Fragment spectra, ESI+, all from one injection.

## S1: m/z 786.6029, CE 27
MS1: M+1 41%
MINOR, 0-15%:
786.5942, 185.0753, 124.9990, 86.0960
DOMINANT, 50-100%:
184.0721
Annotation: Composition C44H85NO8P+; not identified further. RT = 13.9 min

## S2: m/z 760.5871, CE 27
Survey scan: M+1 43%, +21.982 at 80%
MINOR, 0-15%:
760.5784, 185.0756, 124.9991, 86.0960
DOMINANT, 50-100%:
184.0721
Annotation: C42H83NO8P+; most likely C42H82NO8P as [M+H]+. No structure assigned. RT = 14.0 min

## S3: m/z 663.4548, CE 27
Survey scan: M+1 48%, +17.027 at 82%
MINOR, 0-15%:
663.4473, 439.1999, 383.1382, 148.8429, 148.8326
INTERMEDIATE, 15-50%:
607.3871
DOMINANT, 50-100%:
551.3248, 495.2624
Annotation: Neutral formula C42H63O4P ([M+H]+); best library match Tris(2,4-di-tert-butylphenyl)phosphate, SMILES CC(C)(C)c1ccc(OP(=O)(Oc2ccc(C(C)(C)C)cc2C(C)(C)C)Oc2ccc(C(C)(C)C)cc2C(C)(C)C)c(C(C)(C)C)c1. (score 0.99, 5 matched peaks). RT = 14.0 min

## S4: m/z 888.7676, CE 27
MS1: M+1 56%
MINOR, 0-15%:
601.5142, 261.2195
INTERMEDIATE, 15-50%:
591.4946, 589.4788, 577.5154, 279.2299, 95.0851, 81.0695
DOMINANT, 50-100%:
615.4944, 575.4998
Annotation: Tentative composition C55H102NO7+. RT = 14.0 min

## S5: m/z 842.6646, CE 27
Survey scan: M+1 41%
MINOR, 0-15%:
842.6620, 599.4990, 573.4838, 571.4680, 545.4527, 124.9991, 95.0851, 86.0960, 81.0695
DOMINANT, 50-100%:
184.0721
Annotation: phosphatidylcholine; PC 40:2; C48H92NO8P; [M+H]+. Sum composition; the individual chains are not resolved. RT = 14.0 min

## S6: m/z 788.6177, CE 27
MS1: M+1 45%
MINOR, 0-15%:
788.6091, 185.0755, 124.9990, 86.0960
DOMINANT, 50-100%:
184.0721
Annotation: C44H87NO8P+; most likely C44H86NO8P as [M+H]+. No structure assigned. Class: Glycerophospholipids. RT = 14.1 min

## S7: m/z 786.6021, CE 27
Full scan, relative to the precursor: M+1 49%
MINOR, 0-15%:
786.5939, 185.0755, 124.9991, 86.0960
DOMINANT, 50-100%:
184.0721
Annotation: Composition C44H85NO8P+; not identified further. RT = 14.1 min

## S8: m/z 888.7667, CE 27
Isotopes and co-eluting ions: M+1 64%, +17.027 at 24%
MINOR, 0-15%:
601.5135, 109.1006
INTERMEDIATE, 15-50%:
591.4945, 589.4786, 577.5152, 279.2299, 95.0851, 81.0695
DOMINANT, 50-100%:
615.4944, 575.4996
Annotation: Tentative composition C55H102NO7+. RT = 14.1 min

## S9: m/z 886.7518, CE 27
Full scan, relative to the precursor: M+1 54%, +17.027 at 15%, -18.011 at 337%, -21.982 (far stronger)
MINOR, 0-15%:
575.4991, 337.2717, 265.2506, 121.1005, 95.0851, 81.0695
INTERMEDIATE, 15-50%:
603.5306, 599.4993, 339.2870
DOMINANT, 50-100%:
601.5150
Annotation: Composition C53H101NNaO7+; not identified further. This ion alone may not settle the call. RT = 14.2 min

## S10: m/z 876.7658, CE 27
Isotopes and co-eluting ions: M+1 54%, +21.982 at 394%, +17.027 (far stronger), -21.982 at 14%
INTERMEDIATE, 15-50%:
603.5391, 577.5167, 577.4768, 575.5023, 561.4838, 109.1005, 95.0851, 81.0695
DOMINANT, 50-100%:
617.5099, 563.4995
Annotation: Composition C54H102NO7+; not identified further. RT = 14.2 min

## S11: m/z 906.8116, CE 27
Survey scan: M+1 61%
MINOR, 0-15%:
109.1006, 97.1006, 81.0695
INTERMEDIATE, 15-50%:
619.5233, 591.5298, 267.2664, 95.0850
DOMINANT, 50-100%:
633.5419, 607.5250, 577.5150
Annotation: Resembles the [M+NH4]+ spectrum of TG 53:2 (m/z 890.8171); the precursor differs by +O. Ion C56H108NO7+, neutral C56H104O7. Suggests an extra oxygen (hydroxylated or oxidized form). The formula is firmer than the structure. RT = 14.2 min

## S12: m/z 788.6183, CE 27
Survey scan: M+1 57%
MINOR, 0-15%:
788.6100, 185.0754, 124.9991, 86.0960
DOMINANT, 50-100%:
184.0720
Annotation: C44H87NO8P+; most likely C44H86NO8P as [M+H]+. No structure assigned. Class: Glycerophospholipids. RT = 14.2 min

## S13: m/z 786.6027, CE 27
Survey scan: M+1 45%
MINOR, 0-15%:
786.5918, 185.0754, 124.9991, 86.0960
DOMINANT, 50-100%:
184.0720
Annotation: Composition C44H85NO8P+; not identified further. RT = 14.2 min

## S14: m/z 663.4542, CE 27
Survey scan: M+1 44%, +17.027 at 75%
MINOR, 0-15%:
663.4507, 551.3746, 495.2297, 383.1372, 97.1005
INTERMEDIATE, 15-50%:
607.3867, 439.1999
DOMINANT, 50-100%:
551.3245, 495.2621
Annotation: Level 2: Tris(2,4-di-tert-butylphenyl)phosphate | C42H63O4P | [M+H]+ | CC(C)(C)c1ccc(OP(=O)(Oc2ccc(C(C)(C)C)cc2C(C)(C)C)Oc2ccc(C(C)(C)C)cc2C(C)(C)C)c(C(C)(C)C)c1. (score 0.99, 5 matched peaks). RT = 14.2 min

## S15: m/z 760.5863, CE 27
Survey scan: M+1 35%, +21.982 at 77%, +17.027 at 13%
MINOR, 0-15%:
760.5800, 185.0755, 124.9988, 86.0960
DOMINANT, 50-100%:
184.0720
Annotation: C42H83NO8P+; most likely C42H82NO8P as [M+H]+. No structure assigned. RT = 14.2 min

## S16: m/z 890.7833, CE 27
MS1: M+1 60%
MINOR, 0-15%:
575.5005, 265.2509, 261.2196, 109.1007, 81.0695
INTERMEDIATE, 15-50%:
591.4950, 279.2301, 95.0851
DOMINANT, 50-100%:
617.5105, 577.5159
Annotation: C55H100O7, [M+NH4]+: TG 52:3;O or an isomer (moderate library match). RT = 14.2 min

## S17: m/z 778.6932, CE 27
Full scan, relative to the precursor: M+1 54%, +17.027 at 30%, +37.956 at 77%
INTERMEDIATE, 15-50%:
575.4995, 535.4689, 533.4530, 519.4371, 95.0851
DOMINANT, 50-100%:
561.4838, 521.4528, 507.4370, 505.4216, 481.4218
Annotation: Level 3: TG 45:2 | C48H88O6 | [M+NH4]+. Only the total of carbons and double bonds is known. RT = 14.2 min

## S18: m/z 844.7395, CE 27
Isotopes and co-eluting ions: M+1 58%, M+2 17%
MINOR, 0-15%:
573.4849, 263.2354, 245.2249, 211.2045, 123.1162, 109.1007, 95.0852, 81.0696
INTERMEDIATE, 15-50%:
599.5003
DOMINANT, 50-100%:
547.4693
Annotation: Level 3: TG 50:4 | C53H94O6 | [M+NH4]+. Sum composition; the individual chains are not resolved. RT = 14.3 min

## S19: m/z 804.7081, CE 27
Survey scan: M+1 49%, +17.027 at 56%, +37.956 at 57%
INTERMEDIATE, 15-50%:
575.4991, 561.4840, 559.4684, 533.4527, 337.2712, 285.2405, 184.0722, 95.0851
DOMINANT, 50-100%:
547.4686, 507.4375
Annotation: Lipid: TG 47:3 (C50H90O6, [M+NH4]+). Only the total of carbons and double bonds is known. RT = 14.3 min

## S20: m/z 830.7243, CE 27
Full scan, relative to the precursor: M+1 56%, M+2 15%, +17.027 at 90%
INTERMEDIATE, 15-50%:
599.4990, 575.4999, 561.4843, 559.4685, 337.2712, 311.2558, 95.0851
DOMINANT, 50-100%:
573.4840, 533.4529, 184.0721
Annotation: Lipid: TG 49:4 (C52H92O6, [M+NH4]+). RT = 14.3 min

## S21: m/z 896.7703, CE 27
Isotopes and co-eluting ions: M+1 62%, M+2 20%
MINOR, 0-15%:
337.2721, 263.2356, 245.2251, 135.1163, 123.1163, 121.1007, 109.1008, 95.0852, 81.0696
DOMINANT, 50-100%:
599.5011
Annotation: Lipid: TG 54:6 (C57H98O6, [M+NH4]+). Only the total of carbons and double bonds is known. RT = 14.3 min

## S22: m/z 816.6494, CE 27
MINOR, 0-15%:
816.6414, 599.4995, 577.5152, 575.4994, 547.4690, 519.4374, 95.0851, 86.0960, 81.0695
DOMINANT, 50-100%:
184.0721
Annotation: Lipid PC 38:1 (C46H90NO8P, [M+H]+); chains and positions are not fixed. RT = 14.3 min

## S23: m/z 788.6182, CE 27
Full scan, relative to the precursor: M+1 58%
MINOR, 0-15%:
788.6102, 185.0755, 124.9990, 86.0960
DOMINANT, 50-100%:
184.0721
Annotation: C44H87NO8P+; most likely C44H86NO8P as [M+H]+. No structure assigned. Class: Glycerophospholipids. RT = 14.3 min

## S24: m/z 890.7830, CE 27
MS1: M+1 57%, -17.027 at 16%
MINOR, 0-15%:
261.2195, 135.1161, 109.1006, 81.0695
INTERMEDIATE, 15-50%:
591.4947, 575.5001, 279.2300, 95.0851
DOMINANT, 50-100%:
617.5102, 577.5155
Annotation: Level 3: C55H100O7 | [M+NH4]+ | TG 52:3;O or isomer. Only the total of carbons and double bonds is known. RT = 14.4 min

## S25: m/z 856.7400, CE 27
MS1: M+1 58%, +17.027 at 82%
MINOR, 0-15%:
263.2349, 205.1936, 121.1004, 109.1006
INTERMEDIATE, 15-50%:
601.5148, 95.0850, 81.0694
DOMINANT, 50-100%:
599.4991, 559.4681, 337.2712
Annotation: Lipid: TG 51:5 (C54H94O6, [M+NH4]+). Sum composition; the individual chains are not resolved. RT = 14.4 min

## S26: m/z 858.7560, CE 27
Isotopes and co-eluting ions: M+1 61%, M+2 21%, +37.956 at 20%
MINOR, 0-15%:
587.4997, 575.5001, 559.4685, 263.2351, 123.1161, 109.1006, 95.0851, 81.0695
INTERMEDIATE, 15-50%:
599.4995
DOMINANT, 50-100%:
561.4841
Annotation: [M+NH4]+ of TG 51:4, C54H96O6 (rule-based lipid annotation). Sum composition; the individual chains are not resolved. RT = 14.4 min

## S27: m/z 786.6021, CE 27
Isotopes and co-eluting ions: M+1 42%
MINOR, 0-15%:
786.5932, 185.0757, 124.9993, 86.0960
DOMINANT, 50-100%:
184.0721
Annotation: Composition C44H85NO8P+; not identified further. Class: Glycerophospholipids. RT = 14.4 min

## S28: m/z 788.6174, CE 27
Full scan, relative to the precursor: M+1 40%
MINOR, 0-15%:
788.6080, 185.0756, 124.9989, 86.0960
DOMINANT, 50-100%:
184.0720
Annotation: C44H87NO8P+; most likely C44H86NO8P as [M+H]+. No structure assigned. Class: Glycerophospholipids. RT = 14.5 min

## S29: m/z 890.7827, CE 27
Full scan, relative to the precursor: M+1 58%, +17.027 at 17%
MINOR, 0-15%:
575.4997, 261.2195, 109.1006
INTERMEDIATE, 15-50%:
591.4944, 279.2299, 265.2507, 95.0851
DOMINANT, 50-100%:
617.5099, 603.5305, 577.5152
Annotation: C55H104NO7+; most likely C55H100O7 as [M+NH4]+. No structure assigned. Class: Glycerolipids. RT = 14.5 min

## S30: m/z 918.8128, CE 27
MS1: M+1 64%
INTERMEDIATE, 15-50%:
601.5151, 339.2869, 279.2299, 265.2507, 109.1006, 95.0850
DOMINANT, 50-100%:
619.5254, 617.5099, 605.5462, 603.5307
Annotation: C57H108NO7+; most likely C57H104O7 as [M+NH4]+. No structure assigned. RT = 14.5 min

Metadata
Source: Helicoverpa armigera
Instrument: Thermo Fusion Tribrid Orbitrap
Time: late response (48 h)
Medium: artificial diet
Method: positive mode
Treatment: artificial diet (control)
Material: whole larvae
Run details: sample source: Late
Project: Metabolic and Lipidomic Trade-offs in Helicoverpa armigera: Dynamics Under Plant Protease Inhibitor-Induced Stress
